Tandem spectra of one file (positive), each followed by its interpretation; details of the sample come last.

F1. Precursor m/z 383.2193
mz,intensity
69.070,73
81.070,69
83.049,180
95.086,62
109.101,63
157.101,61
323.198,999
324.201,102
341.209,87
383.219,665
Composition C22H32NaO4+; not identified further. Class: Prenol lipids. Confidence 1.00. Eluted at 268 s.
Peak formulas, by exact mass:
m/z 69.070 C5H9+
m/z 81.070 C6H9+
m/z 83.049 C5H7O+
m/z 95.086 C7H11+
m/z 109.101 C8H13+
m/z 157.101 C12H13+
m/z 323.198 C20H28NaO2+ loss of C2H4O2
m/z 341.209 C20H30NaO3+ loss of C2H2O
m/z 383.219 C22H32NaO4+ (precursor)

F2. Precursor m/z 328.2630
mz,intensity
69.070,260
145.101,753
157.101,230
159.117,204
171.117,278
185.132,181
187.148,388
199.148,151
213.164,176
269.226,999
Composition C22H34NO+; not identified further. Another ion of the same compound would help confirm this. Confidence 0.98. Eluted at 280 s.
Peak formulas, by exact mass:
m/z 69.070 C5H9+
m/z 157.101 C12H13+
m/z 159.117 C12H15+
m/z 171.117 C13H15+
m/z 185.132 C14H17+
m/z 187.148 C14H19+
m/z 199.148 C15H19+
m/z 213.164 C16H21+
m/z 269.226 C20H29+ loss of C2H5NO

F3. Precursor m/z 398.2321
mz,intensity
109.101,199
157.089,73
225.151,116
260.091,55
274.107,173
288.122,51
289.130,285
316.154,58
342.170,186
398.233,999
Formula C24H31NO4 ([M+H]+), rings plus double bonds: 10. No structure assigned. Eluted at 278 s.
Peak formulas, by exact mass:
m/z 109.101 C8H13+
m/z 157.089 C11H11N+•
m/z 225.151 C16H19N+•
m/z 260.091 C14H14NO4+
m/z 274.107 C15H16NO4+
m/z 288.122 C16H18NO4+
m/z 289.130 C16H19NO4+•
m/z 316.154 C18H22NO4+ loss of C6H10
m/z 342.170 C20H24NO4+ loss of C4H8
m/z 398.233 C24H32NO4+ (precursor)

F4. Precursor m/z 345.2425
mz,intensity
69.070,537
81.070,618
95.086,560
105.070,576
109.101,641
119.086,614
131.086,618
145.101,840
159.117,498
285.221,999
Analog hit: Pregnenolone acetate | CC(=O)OC1CCC2(C)C(=CCC3C2CCC2(C)C(C(C)=O)CCC32)C1 | [M+H]+ | delta -14.0157 | -CH2. (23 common, 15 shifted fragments) Ion C22H33O3+, neutral C22H32O3. Likely change: one CH2 fewer (demethylated form or lower homolog). The scaffold is a hypothesis. Eluted at 270 s.
Peak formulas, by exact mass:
m/z 69.070 C5H9+
m/z 81.070 C6H9+
m/z 95.086 C7H11+
m/z 105.070 C8H9+
m/z 109.101 C8H13+
m/z 119.086 C9H11+
m/z 159.117 C12H15+
m/z 285.221 C20H29O+ loss of C2H4O2

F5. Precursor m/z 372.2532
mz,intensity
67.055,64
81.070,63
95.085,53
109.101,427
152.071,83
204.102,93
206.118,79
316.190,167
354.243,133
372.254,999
C23H34NO3+; most likely C23H33NO3 as [M+H]+. No structure assigned. Confidence 0.84. Eluted at 275 s.
Peak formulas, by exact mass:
m/z 67.055 C5H7+
m/z 81.070 C6H9+
m/z 95.085 C7H11+
m/z 109.101 C8H13+
m/z 152.071 C8H10NO2+
m/z 204.102 C12H14NO2+
m/z 206.118 C12H16NO2+
m/z 316.190 C19H26NO3+ loss of C4H8
m/z 354.243 C23H32NO2+ loss of H2O
m/z 372.254 C23H34NO3+ (precursor)

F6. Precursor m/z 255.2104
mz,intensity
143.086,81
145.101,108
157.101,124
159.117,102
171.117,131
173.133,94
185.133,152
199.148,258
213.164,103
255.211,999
Composition C19H27+; not identified further. Confidence 0.99. Eluted at 279 s.
Peak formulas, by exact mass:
m/z 143.086 C11H11+
m/z 157.101 C12H13+ loss of C7H14
m/z 159.117 C12H15+ loss of C7H12
m/z 171.117 C13H15+ loss of C6H12
m/z 173.133 C13H17+ loss of C6H10
m/z 185.133 C14H17+ loss of C5H10
m/z 199.148 C15H19+ loss of C4H8
m/z 213.164 C16H21+ loss of C3H6
m/z 255.211 C19H27+ (precursor)

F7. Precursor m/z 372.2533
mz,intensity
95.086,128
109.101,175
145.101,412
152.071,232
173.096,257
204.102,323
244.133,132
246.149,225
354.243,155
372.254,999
Best ion formula, uncertain: C23H34NO3+. Confidence 0.59. Eluted at 264 s.
Peak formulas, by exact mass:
m/z 95.086 C7H11+
m/z 109.101 C8H13+
m/z 152.071 C8H10NO2+
m/z 173.096 C12H13O+
m/z 204.102 C12H14NO2+
m/z 244.133 C15H18NO2+
m/z 246.149 C15H20NO2+
m/z 354.243 C23H32NO2+ loss of H2O
m/z 372.254 C23H34NO3+ (precursor)
Ranked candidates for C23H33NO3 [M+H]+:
CC(=O)OC1CCC2(C)C(=CCC3C2CCC2(C)C(C(C)=NO)=CCC32)C1 15%
something else 85%

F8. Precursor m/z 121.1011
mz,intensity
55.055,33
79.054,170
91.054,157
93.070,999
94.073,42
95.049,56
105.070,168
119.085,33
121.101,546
Composition C9H13+; not identified further. Confidence 1.00. Eluted at 285 s.
Peak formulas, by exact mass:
m/z 79.054 C6H7+ loss of C3H6
m/z 91.054 C7H7+ loss of C2H6
m/z 93.070 C7H9+ loss of C2H4
m/z 105.070 C8H9+ loss of CH4
m/z 121.101 C9H13+ (precursor)

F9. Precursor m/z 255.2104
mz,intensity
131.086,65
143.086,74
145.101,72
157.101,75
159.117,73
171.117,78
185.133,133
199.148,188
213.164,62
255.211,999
Composition C19H27+; not identified further. Confidence 0.99. Eluted at 266 s.
Peak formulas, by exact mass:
m/z 143.086 C11H11+
m/z 157.101 C12H13+ loss of C7H14
m/z 159.117 C12H15+ loss of C7H12
m/z 171.117 C13H15+ loss of C6H12
m/z 185.133 C14H17+ loss of C5H10
m/z 199.148 C15H19+ loss of C4H8
m/z 213.164 C16H21+ loss of C3H6
m/z 255.211 C19H27+ (precursor)

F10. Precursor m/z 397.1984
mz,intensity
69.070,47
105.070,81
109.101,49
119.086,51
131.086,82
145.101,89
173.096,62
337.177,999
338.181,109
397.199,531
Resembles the [M+Na]+ spectrum of 6-acetyloxy-7-ethenyl-1,4a,7-trimethyl-3,4,4b,5,6,8,10,10a-octahydro-2H-phenanthrene-1-carboxylic acid (C=CC1(C)CC2=CCC3C(C)(C(=O)O)CCCC3(C)C2CC1OC(C)=O, m/z 383.2193); the precursor differs by +O -H2. (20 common, 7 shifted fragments) So [M+Na]+ of C22H30O5. The link is tentative. Eluted at 269 s.
Peak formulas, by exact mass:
m/z 105.070 C8H9+
m/z 109.101 C8H13+
m/z 119.086 C9H11+
m/z 173.096 C12H13O+
m/z 337.177 C20H26NaO3+ loss of C2H4O2
m/z 397.199 C22H30NaO5+ (precursor)

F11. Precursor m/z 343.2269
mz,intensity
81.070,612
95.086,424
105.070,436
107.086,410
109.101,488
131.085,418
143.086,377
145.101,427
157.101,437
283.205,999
Composition C22H31O3+; not identified further. Confidence 1.00. Eluted at 275 s.
Peak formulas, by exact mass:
m/z 81.070 C6H9+
m/z 95.086 C7H11+
m/z 105.070 C8H9+
m/z 107.086 C8H11+
m/z 109.101 C8H13+
m/z 143.086 C11H11+
m/z 157.101 C12H13+
m/z 283.205 C20H27O+ loss of C2H4O2

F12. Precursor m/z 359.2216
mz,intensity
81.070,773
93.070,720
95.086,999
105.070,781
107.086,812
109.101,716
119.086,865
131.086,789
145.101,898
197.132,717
Composition C22H31O4+; not identified further. Confidence 1.00. Eluted at 279 s.
Peak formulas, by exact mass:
m/z 81.070 C6H9+
m/z 93.070 C7H9+
m/z 95.086 C7H11+
m/z 105.070 C8H9+
m/z 107.086 C8H11+
m/z 109.101 C8H13+
m/z 119.086 C9H11+
m/z 197.132 C15H17+

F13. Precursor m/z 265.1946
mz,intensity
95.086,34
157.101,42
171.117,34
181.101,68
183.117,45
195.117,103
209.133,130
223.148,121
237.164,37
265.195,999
Composition C20H25+; not identified further. Confidence 0.99. Eluted at 266 s.
Peak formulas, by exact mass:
m/z 95.086 C7H11+
m/z 157.101 C12H13+
m/z 171.117 C13H15+ loss of C7H10
m/z 181.101 C14H13+ loss of C6H12
m/z 183.117 C14H15+ loss of C6H10
m/z 195.117 C15H15+ loss of C5H10
m/z 209.133 C16H17+ loss of C4H8
m/z 223.148 C17H19+ loss of C3H6
m/z 237.164 C18H21+ loss of C2H4
m/z 265.195 C20H25+ (precursor)

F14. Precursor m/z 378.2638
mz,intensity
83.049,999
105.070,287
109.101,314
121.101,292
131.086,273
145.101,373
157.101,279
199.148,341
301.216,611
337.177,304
C22H36NO4+; most likely C22H32O4 as [M+NH4]+. No structure assigned. Confidence 0.99. Eluted at 268 s.
Peak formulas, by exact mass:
m/z 83.049 C5H7O+
m/z 105.070 C8H9+
m/z 109.101 C8H13+
m/z 121.101 C9H13+
m/z 157.101 C12H13+
m/z 199.148 C15H19+
m/z 301.216 C20H29O2+ loss of C2H7NO2

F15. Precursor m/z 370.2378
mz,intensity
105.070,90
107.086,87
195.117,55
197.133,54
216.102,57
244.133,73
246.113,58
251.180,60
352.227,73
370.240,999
Best ion formula, uncertain: C23H32NO3+. Confidence 0.87. Eluted at 268 s.
Peak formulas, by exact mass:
m/z 105.070 C8H9+
m/z 107.086 C8H11+
m/z 195.117 C15H15+
m/z 197.133 C15H17+
m/z 216.102 C13H14NO2+
m/z 244.133 C15H18NO2+
m/z 246.113 C14H16NO3+
m/z 251.180 C19H23+
m/z 352.227 C23H30NO2+ loss of H2O
m/z 370.240 C23H32NO3+ (precursor)

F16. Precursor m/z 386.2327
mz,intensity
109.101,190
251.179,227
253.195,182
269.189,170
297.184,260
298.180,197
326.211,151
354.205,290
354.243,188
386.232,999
The ion is best explained as C23H32NO4+. Eluted at 274 s.
Peak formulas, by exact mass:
m/z 109.101 C8H13+
m/z 251.179 C19H23+
m/z 253.195 C19H25+
m/z 269.189 C19H25O+
m/z 297.184 C20H25O2+ loss of C3H7NO2
m/z 298.180 C19H24NO2+ loss of C4H8O2
m/z 326.211 C21H28NO2+ loss of C2H4O2
m/z 354.205 C22H28NO3+ loss of CH4O
m/z 386.232 C23H32NO4+ (precursor)

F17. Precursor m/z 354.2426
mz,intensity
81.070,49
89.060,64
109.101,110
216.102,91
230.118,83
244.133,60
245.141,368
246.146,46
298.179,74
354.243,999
Best ion formula, uncertain: C23H32NO2+. Confidence 0.57. Eluted at 263 s.
Peak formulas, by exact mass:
m/z 81.070 C6H9+
m/z 109.101 C8H13+
m/z 216.102 C13H14NO2+
m/z 230.118 C14H16NO2+
m/z 244.133 C15H18NO2+
m/z 245.141 C15H19NO2+•
m/z 298.179 C19H24NO2+ loss of C4H8
m/z 354.243 C23H32NO2+ (precursor)

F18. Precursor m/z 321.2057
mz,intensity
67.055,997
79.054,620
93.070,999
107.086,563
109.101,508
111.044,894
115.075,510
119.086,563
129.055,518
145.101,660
C19H29O4+; most likely C19H28O4 as [M+H]+. No structure assigned. Confidence 0.84. Eluted at 270 s.
Peak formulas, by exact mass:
m/z 67.055 C5H7+
m/z 79.054 C6H7+
m/z 93.070 C7H9+
m/z 107.086 C8H11+
m/z 109.101 C8H13+
m/z 111.044 C6H7O2+
m/z 115.075 C6H11O2+
m/z 119.086 C9H11+
m/z 129.055 C6H9O3+

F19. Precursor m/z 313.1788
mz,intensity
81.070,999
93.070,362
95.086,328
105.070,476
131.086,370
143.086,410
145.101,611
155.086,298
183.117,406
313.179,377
Level 3: related to the [M+H]+ ion of 9-hydroxy-1,4a-dimethyl-7-propan-2-yl-2,3,4,9,10,10a-hexahydrophenanthrene-1-carboxylic acid, CC(C)c1ccc2c(c1)C(O)CC1C(C)(C(=O)O)CCCC21C, with -H4 (-4.0313 Da). (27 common, 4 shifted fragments) Likely C20H24O3, observed as [M+H]+. The link is tentative. Eluted at 265 s.
Peak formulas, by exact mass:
m/z 81.070 C6H9+
m/z 93.070 C7H9+
m/z 95.086 C7H11+
m/z 105.070 C8H9+
m/z 143.086 C11H11+
m/z 155.086 C12H11+
m/z 183.117 C14H15+
m/z 313.179 C20H25O3+ (precursor)

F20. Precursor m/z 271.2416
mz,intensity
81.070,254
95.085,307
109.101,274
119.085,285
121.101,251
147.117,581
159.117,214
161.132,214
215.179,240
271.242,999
Composition C20H31+; not identified further. Confidence 1.00. Eluted at 285 s.
Peak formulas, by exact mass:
m/z 81.070 C6H9+
m/z 95.085 C7H11+
m/z 109.101 C8H13+
m/z 119.085 C9H11+
m/z 121.101 C9H13+
m/z 147.117 C11H15+
m/z 159.117 C12H15+
m/z 161.132 C12H17+
m/z 215.179 C16H23+ loss of C4H8
m/z 271.242 C20H31+ (precursor)

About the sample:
Source given for the study: environmental samples
Instrument: Q Exactive
Preparation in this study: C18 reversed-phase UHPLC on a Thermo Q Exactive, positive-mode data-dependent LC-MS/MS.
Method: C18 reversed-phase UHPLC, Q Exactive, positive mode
Title: EMP 500 Metabolomics
Keywords: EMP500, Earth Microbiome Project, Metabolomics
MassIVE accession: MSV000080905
